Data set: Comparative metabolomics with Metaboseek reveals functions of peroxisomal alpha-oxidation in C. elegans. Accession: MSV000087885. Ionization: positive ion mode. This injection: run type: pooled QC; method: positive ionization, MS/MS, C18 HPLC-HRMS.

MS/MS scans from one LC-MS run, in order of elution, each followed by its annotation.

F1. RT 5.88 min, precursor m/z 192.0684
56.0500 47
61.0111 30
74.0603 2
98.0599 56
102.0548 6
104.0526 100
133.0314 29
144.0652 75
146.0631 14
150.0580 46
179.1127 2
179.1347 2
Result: [M+H]+, C7H13NO3S, CSCCC(NC(C)=O)C(=O)O, N-acetyl-dl-methionine [level 2] The spectrum does not separate it from CCCC(=O)NC(CS)C(=O)O.
Assigned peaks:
  m/z 150.0580 C5H12NO2S+
  m/z 146.0631 C6H12NOS+
  m/z 144.0652 C6H10NO3+
  m/z 133.0314 C5H9O2S+
  m/z 104.0526 C4H10NS+
  m/z 102.0548 C4H8NO2+
  m/z 98.0599 C5H8NO+
  m/z 61.0111 C2H5S+
  m/z 56.0500 C3H6N+

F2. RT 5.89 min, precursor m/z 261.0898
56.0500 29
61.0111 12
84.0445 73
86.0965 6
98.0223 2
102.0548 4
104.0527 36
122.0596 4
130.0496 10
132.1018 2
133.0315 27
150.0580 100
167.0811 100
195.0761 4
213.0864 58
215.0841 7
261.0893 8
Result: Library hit: PyroGlu-Met; C10H16N2O4S; [M+H]+; CSCCC(NC(=O)C1CCC(=O)N1)C(=O)O.
Assigned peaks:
  m/z 261.0893 C10H17N2O4S+ precursor
  m/z 215.0841 C9H15N2O2S+
  m/z 213.0864 C9H13N2O4+
  m/z 195.0761 C9H11N2O3+
  m/z 167.0811 C8H11N2O2+
  m/z 150.0580 C5H12NO2S+ (*NC(CCSC)C(=O)O)
  m/z 133.0315 C5H9O2S+ (*C(CCSC)C(=O)O)
  m/z 132.1018 C6H14NO2+
  m/z 130.0496 C5H8NO3+
  m/z 122.0596 C7H8NO+
  m/z 104.0527 C4H10NS+
  m/z 102.0548 C4H8NO2+
  m/z 86.0965 C5H12N+
  m/z 84.0445 C4H6NO+ (*C1CCC(=O)N1)

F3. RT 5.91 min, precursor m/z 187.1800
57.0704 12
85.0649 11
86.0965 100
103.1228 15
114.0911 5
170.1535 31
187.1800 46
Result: C10H23N2O+; most likely C10H22N2O as [M+H]+. No structure assigned. Estimated probability 0.99.
Assigned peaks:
  m/z 187.1800 C10H23N2O+ precursor
  m/z 170.1535 C10H20NO+
  m/z 114.0911 C6H12NO+
  m/z 103.1228 C5H15N2+
  m/z 86.0965 C5H12N+
  m/z 85.0649 C5H9O+
  m/z 57.0704 C4H9+
Ranked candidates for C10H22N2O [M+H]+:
  0.06 C5:0 Cadaverine, CCCCC(=O)NCCCCCN (in silico)
  0.05 N-(5-aminopentyl)-3-methylbutanamide, CC(C)CC(=O)NCCCCCN (in silico)
  0.89 not listed

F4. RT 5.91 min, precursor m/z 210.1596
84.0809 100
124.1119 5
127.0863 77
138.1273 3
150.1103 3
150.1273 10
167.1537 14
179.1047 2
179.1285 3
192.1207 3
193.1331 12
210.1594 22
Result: C11H20N3O+; most likely C11H19N3O as [M+H]+. No structure assigned. Estimated probability 0.79.
Assigned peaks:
  m/z 210.1594 C11H20N3O+ precursor
  m/z 193.1331 C11H17N2O+
  m/z 167.1537 C10H19N2+
  m/z 150.1273 C10H16N+
  m/z 127.0863 C6H11N2O+
  m/z 124.1119 C8H14N+
  m/z 84.0809 C5H10N+

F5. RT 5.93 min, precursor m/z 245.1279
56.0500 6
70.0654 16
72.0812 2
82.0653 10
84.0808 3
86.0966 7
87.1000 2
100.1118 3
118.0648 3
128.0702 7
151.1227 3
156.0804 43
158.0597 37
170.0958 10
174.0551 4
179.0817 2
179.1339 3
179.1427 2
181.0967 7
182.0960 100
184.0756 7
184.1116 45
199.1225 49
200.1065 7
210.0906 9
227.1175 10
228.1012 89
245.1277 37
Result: Composition C14H17N2O2+; not identified further. Estimated probability 1.00.
Assigned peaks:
  m/z 245.1277 C14H17N2O2+ precursor
  m/z 228.1012 C14H14NO2+
  m/z 227.1175 C14H15N2O+
  m/z 210.0906 C14H12NO+
  m/z 200.1065 C13H14NO+
  m/z 199.1225 C13H15N2+
  m/z 184.1116 C13H14N+
  m/z 184.0756 C12H10NO+
  m/z 182.0960 C13H12N+
  m/z 181.0967 C9H13N2O2+
  m/z 170.0958 C12H12N+
  m/z 158.0597 C10H8NO+
  m/z 156.0804 C11H10N+
  m/z 128.0702 C6H10NO2+
  m/z 86.0966 C5H12N+
  m/z 82.0653 C5H8N+
  m/z 70.0654 C4H8N+
  m/z 56.0500 C3H6N+

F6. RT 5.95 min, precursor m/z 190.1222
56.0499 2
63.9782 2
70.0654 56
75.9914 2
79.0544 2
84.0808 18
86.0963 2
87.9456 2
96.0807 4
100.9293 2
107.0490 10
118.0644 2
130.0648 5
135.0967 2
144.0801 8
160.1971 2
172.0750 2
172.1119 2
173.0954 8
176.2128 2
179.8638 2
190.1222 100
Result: Composition C12H16NO+; not identified further. Estimated probability 0.96.
Assigned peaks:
  m/z 190.1222 C12H16NO+ precursor
  m/z 173.0954 C12H13O+
  m/z 144.0801 C10H10N+
  m/z 130.0648 C9H8N+
  m/z 118.0644 C8H8N+
  m/z 107.0490 C7H7O+
  m/z 96.0807 C6H10N+
  m/z 84.0808 C5H10N+
  m/z 79.0544 C6H7+
  m/z 70.0654 C4H8N+

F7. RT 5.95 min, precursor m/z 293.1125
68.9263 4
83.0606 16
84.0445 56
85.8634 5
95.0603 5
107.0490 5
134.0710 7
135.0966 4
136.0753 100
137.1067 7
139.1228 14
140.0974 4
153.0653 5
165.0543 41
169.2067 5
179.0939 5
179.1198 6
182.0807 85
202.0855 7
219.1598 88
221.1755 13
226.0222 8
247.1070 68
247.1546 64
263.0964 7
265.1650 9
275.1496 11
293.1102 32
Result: Composition C14H17N2O5+; not identified further. Estimated probability 1.00.
Assigned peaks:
  m/z 293.1102 C14H17N2O5+ precursor
  m/z 247.1070 C13H15N2O3+
  m/z 202.0855 C12H12NO2+
  m/z 182.0807 C9H12NO3+
  m/z 165.0543 C9H9O3+
  m/z 153.0653 C7H9N2O2+
  m/z 137.1067 C8H13N2+
  m/z 136.0753 C8H10NO+
  m/z 107.0490 C7H7O+
  m/z 95.0603 C5H7N2+
  m/z 84.0445 C4H6NO+
  m/z 83.0606 C4H7N2+
Ranked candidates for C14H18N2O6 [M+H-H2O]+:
  0.21 alpha-Glutamyl-Tyrosine, NC(CCC(=O)O)C(=O)NC(Cc1ccc(O)cc1)C(=O)O
  0.12 Glutamyltyrosine, NC(CCC(=O)NC(Cc1ccc(O)cc1)C(=O)O)C(=O)O
  0.67 not listed

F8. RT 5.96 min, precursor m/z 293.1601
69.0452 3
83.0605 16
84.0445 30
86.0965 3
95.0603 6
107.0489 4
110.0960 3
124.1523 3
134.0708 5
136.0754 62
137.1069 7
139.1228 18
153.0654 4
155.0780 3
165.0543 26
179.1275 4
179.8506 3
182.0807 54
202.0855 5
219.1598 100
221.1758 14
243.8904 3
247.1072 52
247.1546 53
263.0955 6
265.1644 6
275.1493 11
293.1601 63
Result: C14H21N4O3+; most likely C14H20N4O3 as [M+H]+. No structure assigned. Estimated probability 0.72.
Assigned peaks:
  m/z 293.1601 C14H21N4O3+ precursor
  m/z 275.1493 C14H19N4O2+
  m/z 265.1644 C13H21N4O2+
  m/z 247.1546 C13H19N4O+
  m/z 247.1072 C13H15N2O3+
  m/z 221.1758 C12H21N4+
  m/z 219.1598 C12H19N4+
  m/z 202.0855 C12H12NO2+
  m/z 182.0807 C9H12NO3+
  m/z 165.0543 C9H9O3+
  m/z 139.1228 C8H15N2+
  m/z 137.1069 C8H13N2+
  m/z 136.0754 C8H10NO+
  m/z 134.0708 C7H8N3+
  m/z 107.0489 C7H7O+
  m/z 95.0603 C5H7N2+
  m/z 84.0445 C4H6NO+
  m/z 83.0605 C4H7N2+

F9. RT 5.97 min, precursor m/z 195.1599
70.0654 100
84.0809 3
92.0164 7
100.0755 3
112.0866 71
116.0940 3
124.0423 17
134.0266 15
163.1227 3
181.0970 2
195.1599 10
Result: Composition C10H19N4+; not identified further. Estimated probability 0.98.
Assigned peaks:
  m/z 195.1599 C10H19N4+ precursor
  m/z 112.0866 C5H10N3+
  m/z 70.0654 C4H8N+

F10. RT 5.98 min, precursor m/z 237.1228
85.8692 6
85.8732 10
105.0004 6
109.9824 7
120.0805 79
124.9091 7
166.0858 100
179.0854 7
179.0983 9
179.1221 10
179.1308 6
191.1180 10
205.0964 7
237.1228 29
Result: C12H17N2O3+; most likely C12H16N2O3 as [M+H]+. No structure assigned. Estimated probability 0.96.
Assigned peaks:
  m/z 237.1228 C12H17N2O3+ precursor
  m/z 205.0964 C11H13N2O2+
  m/z 191.1180 C11H15N2O+
  m/z 166.0858 C9H12NO2+
  m/z 120.0805 C8H10N+
Ranked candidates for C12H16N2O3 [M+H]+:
  0.29 Ala-phe, CC(N)C(=O)NC(Cc1ccccc1)C(=O)O
  0.71 not listed

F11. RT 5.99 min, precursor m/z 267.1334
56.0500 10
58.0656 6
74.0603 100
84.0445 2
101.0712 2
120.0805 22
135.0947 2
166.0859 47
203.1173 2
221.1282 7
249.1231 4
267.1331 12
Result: [M+H]+, C13H18N2O4, CC(O)C(N)C(=O)NC(Cc1ccccc1)C(=O)O, H-Thr-Phe-OH [level 2].
Assigned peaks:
  m/z 267.1331 C13H19N2O4+ precursor
  m/z 249.1231 C13H17N2O3+
  m/z 221.1282 C12H17N2O2+
  m/z 203.1173 C12H15N2O+
  m/z 166.0859 C9H12NO2+ (*NC(Cc1ccccc1)C(=O)O)
  m/z 120.0805 C8H10N+ phenylalanine immonium
  m/z 101.0712 C4H9N2O+
  m/z 84.0445 C4H6NO+
  m/z 74.0603 C3H8NO+
  m/z 58.0656 C3H8N+
  m/z 56.0500 C3H6N+

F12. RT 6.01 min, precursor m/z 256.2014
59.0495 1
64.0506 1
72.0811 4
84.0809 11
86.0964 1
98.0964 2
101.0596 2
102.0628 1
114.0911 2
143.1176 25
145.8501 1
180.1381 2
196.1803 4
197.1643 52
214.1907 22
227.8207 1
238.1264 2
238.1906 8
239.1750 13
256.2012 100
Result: Best ion formula, uncertain: C13H26N3O2+. Estimated probability 0.85.
Assigned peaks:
  m/z 256.2012 C13H26N3O2+ precursor
  m/z 239.1750 C13H23N2O2+
  m/z 238.1906 C13H24N3O+
  m/z 214.1907 C11H24N3O+
  m/z 197.1643 C11H21N2O+
  m/z 196.1803 C11H22N3+
  m/z 180.1381 C11H18NO+
  m/z 143.1176 C7H15N2O+
  m/z 114.0911 C6H12NO+
  m/z 101.0596 C5H9O2+
  m/z 84.0809 C5H10N+
  m/z 72.0811 C4H10N+

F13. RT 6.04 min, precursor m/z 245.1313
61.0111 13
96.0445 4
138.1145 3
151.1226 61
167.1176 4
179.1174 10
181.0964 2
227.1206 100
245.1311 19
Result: Best ion formula, uncertain: C11H21N2O2S+. Estimated probability 0.64.
Assigned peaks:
  m/z 245.1311 C11H21N2O2S+ precursor
  m/z 227.1206 C11H19N2OS+
  m/z 179.1174 C10H15N2O+
  m/z 167.1176 C9H15N2O+
  m/z 151.1226 C9H15N2+
  m/z 61.0111 C2H5S+

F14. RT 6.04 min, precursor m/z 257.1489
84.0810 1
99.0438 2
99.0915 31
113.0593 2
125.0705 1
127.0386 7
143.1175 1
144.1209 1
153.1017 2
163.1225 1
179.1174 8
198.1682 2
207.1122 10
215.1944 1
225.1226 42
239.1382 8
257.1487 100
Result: Composition C12H21N2O4+; not identified further. Estimated probability 0.94.
Assigned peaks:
  m/z 257.1487 C12H21N2O4+ precursor
  m/z 239.1382 C12H19N2O3+
  m/z 225.1226 C11H17N2O3+
  m/z 207.1122 C11H15N2O2+
  m/z 179.1174 C10H15N2O+
  m/z 153.1017 C8H13N2O+
  m/z 127.0386 C6H7O3+
  m/z 113.0593 C6H9O2+
  m/z 99.0915 C5H11N2+
  m/z 99.0438 C5H7O2+

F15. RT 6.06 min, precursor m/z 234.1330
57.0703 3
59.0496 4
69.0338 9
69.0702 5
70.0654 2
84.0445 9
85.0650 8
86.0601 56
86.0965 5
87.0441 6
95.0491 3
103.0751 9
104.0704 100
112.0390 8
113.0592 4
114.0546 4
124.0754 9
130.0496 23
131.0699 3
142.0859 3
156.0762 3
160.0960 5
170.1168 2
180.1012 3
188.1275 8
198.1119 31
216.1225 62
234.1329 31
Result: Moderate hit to Hopantenic acid, C(CNC(=O)C(O)C(C)(C)CO)CC(=O)O; C10H19NO5 as [M+H]+. The formula is firmer than the structure.
Assigned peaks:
  m/z 234.1329 C10H20NO5+ precursor
  m/z 216.1225 C10H18NO4+
  m/z 198.1119 C10H16NO3+
  m/z 180.1012 C10H14NO2+
  m/z 131.0699 C6H11O3+
  m/z 130.0496 C5H8NO3+
  m/z 113.0592 C6H9O2+
  m/z 112.0390 C5H6NO2+
  m/z 104.0704 C4H10NO2+
  m/z 103.0751 C5H11O2+
  m/z 95.0491 C6H7O+
  m/z 87.0441 C4H7O2+
  m/z 86.0601 C4H8NO+
  m/z 85.0650 C5H9O+
  m/z 84.0445 C4H6NO+
  m/z 69.0702 C5H9+
  m/z 69.0338 C4H5O+
  m/z 59.0496 C3H7O+
  m/z 57.0703 C4H9+

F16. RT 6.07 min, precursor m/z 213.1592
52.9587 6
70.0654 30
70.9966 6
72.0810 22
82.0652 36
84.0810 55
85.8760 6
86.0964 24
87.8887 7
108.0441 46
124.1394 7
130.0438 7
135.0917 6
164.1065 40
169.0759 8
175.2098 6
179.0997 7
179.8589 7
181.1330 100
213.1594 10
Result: Composition C11H21N2O2+; not identified further. Estimated probability 0.95.
Assigned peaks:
  m/z 213.1594 C11H21N2O2+ precursor
  m/z 181.1330 C10H17N2O+
  m/z 164.1065 C10H14NO+
  m/z 135.0917 C8H11N2+
  m/z 108.0441 C6H6NO+
  m/z 86.0964 C5H12N+
  m/z 84.0810 C5H10N+
  m/z 82.0652 C5H8N+
  m/z 72.0810 C4H10N+
  m/z 70.0654 C4H8N+

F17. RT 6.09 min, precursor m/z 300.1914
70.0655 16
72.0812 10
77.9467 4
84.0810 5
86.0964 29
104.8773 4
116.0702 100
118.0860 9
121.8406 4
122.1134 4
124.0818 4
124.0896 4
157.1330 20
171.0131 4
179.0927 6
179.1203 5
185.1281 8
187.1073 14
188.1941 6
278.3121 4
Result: C14H26N3O4+; most likely C14H25N3O4 as [M+H]+. No structure assigned. Class: Carboxylic acids and derivatives. Estimated probability 0.96.
Assigned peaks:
  m/z 187.1073 C8H15N2O3+
  m/z 185.1281 C9H17N2O2+
  m/z 157.1330 C8H17N2O+
  m/z 118.0860 C5H12NO2+
  m/z 116.0702 C5H10NO2+
  m/z 86.0964 C5H12N+
  m/z 84.0810 C5H10N+
  m/z 72.0812 C4H10N+
  m/z 70.0655 C4H8N+
Ranked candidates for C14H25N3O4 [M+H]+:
  0.11 Ala-Ile-Pro, CCC(C)C(NC(=O)C(C)N)C(=O)N1CCCC1C(=O)O
  0.09 Ala-Leu-Pro, CC(C)CC(NC(=O)C(C)N)C(=O)N1CCCC1C(=O)O
  0.80 not listed

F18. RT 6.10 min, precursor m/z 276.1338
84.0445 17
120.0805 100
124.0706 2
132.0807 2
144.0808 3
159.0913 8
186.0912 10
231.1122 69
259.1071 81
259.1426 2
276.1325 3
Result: Composition C14H18N3O3+; not identified further. Estimated probability 1.00.
Assigned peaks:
  m/z 276.1325 C14H18N3O3+ precursor
  m/z 259.1071 C14H15N2O3+
  m/z 231.1122 C13H15N2O2+
  m/z 186.0912 C12H12NO+
  m/z 159.0913 C10H11N2+
  m/z 120.0805 C8H10N+
  m/z 84.0445 C4H6NO+
Ranked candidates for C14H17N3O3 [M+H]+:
  0.30 Cyclo(S-Phe-S-Gln), NC(=O)CCC1NC(=O)C(Cc2ccccc2)NC1=O
  0.70 not listed

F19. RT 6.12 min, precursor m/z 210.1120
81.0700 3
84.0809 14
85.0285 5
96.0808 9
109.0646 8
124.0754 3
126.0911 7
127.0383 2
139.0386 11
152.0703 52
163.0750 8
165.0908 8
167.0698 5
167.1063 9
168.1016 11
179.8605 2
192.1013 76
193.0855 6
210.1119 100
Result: C11H16NO3+; most likely C11H15NO3 as [M+H]+. No structure assigned. Class: Pyrans. Estimated probability 0.93.
Assigned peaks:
  m/z 210.1119 C11H16NO3+ precursor
  m/z 193.0855 C11H13O3+
  m/z 192.1013 C11H14NO2+
  m/z 168.1016 C9H14NO2+
  m/z 167.1063 C10H15O2+
  m/z 167.0698 C9H11O3+
  m/z 165.0908 C10H13O2+
  m/z 163.0750 C10H11O2+
  m/z 152.0703 C8H10NO2+
  m/z 139.0386 C7H7O3+
  m/z 126.0911 C7H12NO+
  m/z 109.0646 C7H9O+
  m/z 96.0808 C6H10N+
  m/z 85.0285 C4H5O2+
  m/z 84.0809 C5H10N+

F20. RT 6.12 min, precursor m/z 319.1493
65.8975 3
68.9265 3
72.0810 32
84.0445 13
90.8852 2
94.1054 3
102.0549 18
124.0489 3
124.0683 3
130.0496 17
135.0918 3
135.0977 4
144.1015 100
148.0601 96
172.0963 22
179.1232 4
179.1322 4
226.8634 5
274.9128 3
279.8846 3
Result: C13H23N2O7+; most likely C13H22N2O7 as [M+H]+. No structure assigned. Estimated probability 0.98.
Assigned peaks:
  m/z 172.0963 C8H14NO3+
  m/z 148.0601 C5H10NO4+
  m/z 144.1015 C7H14NO2+
  m/z 130.0496 C5H8NO3+
  m/z 102.0549 C4H8NO2+
  m/z 84.0445 C4H6NO+
  m/z 72.0810 C4H10N+
Ranked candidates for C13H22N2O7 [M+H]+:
  0.15 CC(O)C(=O)NC(C(=O)NC(CCC(=O)O)C(=O)O)C(C)C (in silico)
  0.85 not listed

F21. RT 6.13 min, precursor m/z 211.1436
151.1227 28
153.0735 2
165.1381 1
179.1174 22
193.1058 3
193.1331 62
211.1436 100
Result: Composition C11H19N2O2+; not identified further. Estimated probability 1.00.
Assigned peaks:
  m/z 211.1436 C11H19N2O2+ precursor
  m/z 193.1331 C11H17N2O+
  m/z 179.1174 C10H15N2O+
  m/z 151.1227 C9H15N2+

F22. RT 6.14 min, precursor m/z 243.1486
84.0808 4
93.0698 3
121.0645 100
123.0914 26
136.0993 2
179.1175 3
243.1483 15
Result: C15H19N2O+; most likely C15H18N2O as [M+H]+. No structure assigned. Estimated probability 0.72.
Assigned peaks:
  m/z 243.1483 C15H19N2O+ precursor
  m/z 123.0914 C7H11N2+
  m/z 121.0645 C8H9O+
